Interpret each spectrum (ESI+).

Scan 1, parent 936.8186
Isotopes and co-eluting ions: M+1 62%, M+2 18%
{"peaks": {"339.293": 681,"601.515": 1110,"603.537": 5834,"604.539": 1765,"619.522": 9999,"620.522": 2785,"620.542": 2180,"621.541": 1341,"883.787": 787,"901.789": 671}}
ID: The ion is best explained as C57H110NO8+. Retention time: 6.8 min. Collision energy 20.
Peak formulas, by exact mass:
603.537 = C39H71O4+
620.542 = C35H74NO7+
901.789 = C57H105O7+ (H2O + NH3 lost)

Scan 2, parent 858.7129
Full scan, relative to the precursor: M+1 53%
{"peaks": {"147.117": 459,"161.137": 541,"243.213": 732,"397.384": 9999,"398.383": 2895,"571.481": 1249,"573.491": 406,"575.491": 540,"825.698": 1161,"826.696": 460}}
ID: Ion C53H96NO7+, likely [M+NH4]+ of C53H92O7; structure open. Retention time: 6.5 min. Collision energy 20.
Chance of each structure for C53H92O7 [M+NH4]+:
CCCCCCCCCC=CCCCCCCC(=O)OCC1OC(OC2CCC3(C)C(=CCC4C3CCC3(C)C(C(C)CCC(CC)C(C)C)CCC43)C2)C(O)C(O)C1O (in silico), p=11%
CCCCCCCCC=CCCCCCCCC(=O)OC1C(OC2CCC3(C)C(=CCC4C3CCC3(C)C(C(C)CCC(CC)C(C)C)CCC43)C2)OC(OC)C(O)C1O (in silico), p=3%
other, p=86%
Peak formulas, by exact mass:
147.117 = C11H15+
397.384 = C29H49+
573.491 = C37H65O4+
826.696 = C52H92NO6+ (CH4O lost)

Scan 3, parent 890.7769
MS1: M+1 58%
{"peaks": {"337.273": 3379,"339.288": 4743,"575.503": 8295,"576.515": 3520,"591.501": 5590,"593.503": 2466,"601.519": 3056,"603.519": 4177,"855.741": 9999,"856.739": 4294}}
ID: Ion formula C55H104NO7+; adduct and structure open. Class: Glycerolipids. Retention time: 6.8 min. Collision energy 20.
Peak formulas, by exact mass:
337.273 = C21H37O3+
339.288 = C21H39O3+
575.503 = C37H67O4+
576.515 = C37H68O4+•
591.501 = C37H67O5+
593.503 = C36H67NO5+•
601.519 = C39H69O4+
603.519 = C35H71O7+
855.741 = C55H99O6+ (H2O + NH3 lost)
856.739 = C54H98NO6+ (CH6O lost)

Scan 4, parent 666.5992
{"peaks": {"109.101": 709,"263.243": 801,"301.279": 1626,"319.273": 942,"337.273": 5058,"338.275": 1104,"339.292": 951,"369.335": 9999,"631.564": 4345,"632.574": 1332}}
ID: Fragments are those of a diacylglycerol. Mass fits DG 18:2_20:0, C41H76O5, as [M+NH4]+. Retention time: 6.2 min. Collision energy 20.
Peak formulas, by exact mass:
109.101 = C8H13+
337.273 = C21H37O3+
369.335 = C23H45O3+
631.564 = C41H75O4+ (H2O + NH3 lost)
632.574 = C41H76O4+•

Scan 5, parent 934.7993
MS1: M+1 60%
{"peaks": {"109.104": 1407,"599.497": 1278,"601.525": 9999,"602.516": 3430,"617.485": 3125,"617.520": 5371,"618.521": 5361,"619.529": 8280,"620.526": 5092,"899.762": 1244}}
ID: Ion formula C57H108NO8+; adduct and structure open. Retention time: 6.6 min. Collision energy 20.
Peak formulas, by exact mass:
602.516 = C38H68NO4+
618.521 = C39H70O5+•
619.529 = C39H71O5+
620.526 = C38H70NO5+

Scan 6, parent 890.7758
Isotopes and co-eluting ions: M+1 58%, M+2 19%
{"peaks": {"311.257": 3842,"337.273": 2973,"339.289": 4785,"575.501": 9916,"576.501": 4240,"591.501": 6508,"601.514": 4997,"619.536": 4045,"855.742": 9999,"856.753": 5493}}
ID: Ion formula C55H104NO7+; adduct and structure open. Class: Glycerolipids. Retention time: 6.7 min. Collision energy 20.
Peak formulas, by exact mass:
311.257 = C19H35O3+
337.273 = C21H37O3+
339.289 = C21H39O3+
575.501 = C37H67O4+
591.501 = C37H67O5+
855.742 = C55H99O6+ (H2O + NH3 lost)
856.753 = C55H100O6+•

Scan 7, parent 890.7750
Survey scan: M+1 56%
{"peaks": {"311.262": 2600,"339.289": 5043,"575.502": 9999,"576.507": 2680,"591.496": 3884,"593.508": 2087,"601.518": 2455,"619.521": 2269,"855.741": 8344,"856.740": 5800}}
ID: Ion formula C55H104NO7+; adduct and structure open. Retention time: 6.8 min. Collision energy 20.
Peak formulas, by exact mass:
311.262 = C22H33N+•
339.289 = C21H39O3+
575.502 = C37H67O4+
591.496 = C37H67O5+
601.518 = C39H69O4+
619.521 = C38H69NO5+•
855.741 = C55H99O6+ (H2O + NH3 lost)
856.740 = C54H98NO6+ (CH6O lost)

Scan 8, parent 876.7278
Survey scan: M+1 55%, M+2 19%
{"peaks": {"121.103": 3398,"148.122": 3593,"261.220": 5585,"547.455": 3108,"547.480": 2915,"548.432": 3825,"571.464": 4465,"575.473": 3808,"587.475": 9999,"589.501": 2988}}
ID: Ion formula C53H98NO8+; adduct and structure open. Retention time: 6.2 min. Collision energy 20.
Peak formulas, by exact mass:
261.220 = C18H29O+
547.455 = C31H63O7+
548.432 = C33H58NO5+
589.501 = C34H69O7+

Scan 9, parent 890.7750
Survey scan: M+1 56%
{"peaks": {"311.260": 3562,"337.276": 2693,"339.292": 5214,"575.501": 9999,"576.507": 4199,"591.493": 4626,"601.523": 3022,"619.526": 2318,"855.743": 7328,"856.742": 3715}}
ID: Ion formula C55H104NO7+; adduct and structure open. Retention time: 6.8 min. Collision energy 20.
Peak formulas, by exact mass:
339.292 = C24H37N+•
575.501 = C37H67O4+
601.523 = C39H69O4+
619.526 = C39H71O5+
855.743 = C55H99O6+ (H2O + NH3 lost)
856.742 = C54H98NO6+ (CH6O lost)

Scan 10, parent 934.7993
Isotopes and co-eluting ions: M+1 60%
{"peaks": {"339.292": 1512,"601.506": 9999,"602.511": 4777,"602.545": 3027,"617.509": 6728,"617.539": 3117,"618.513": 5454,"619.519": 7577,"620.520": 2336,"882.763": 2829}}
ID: Ion formula C57H108NO8+; adduct and structure open. Retention time: 6.5 min. Collision energy 20.
Peak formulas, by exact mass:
618.513 = C38H68NO5+
619.519 = C38H69NO5+•
882.763 = C57H102O6+•

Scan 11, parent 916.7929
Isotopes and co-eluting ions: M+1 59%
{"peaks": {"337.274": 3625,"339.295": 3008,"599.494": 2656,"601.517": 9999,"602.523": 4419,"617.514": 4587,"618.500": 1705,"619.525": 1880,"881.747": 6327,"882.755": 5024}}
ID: Ion formula C57H106NO7+; adduct and structure open. Class: Glycerolipids. Retention time: 6.9 min. Collision energy 20.
Peak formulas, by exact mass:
337.274 = C21H37O3+
599.494 = C38H65NO4+•
601.517 = C39H69O4+
617.514 = C39H69O5+
882.755 = C56H100NO6+ (CH6O lost)

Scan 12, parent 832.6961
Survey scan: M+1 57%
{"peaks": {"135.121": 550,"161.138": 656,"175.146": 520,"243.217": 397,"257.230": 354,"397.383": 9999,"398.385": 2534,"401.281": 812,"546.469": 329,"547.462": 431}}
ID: Neutral formula C51H90O7 ([M+NH4]+); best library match Sitoindoside I, SMILES CCCCCCCCCCCCCCCC(=O)OCC1OC(OC2CCC3(C)C(=CCC4C3CCC3(C)C(C(C)CCC(CC)C(C)C)CCC43)C2)C(O)C(O)C1O. The spectrum does not place double bonds or branches. Retention time: 6.3 min. Collision energy 20.
Peak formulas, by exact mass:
397.383 = C29H49+

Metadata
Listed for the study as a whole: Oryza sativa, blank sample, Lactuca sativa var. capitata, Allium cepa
Acquired on: Waters Xevo G2 Q-Tof
Run details: tissue: fruit storage parenchyma(fruit flesh); organism: Persea americana
Data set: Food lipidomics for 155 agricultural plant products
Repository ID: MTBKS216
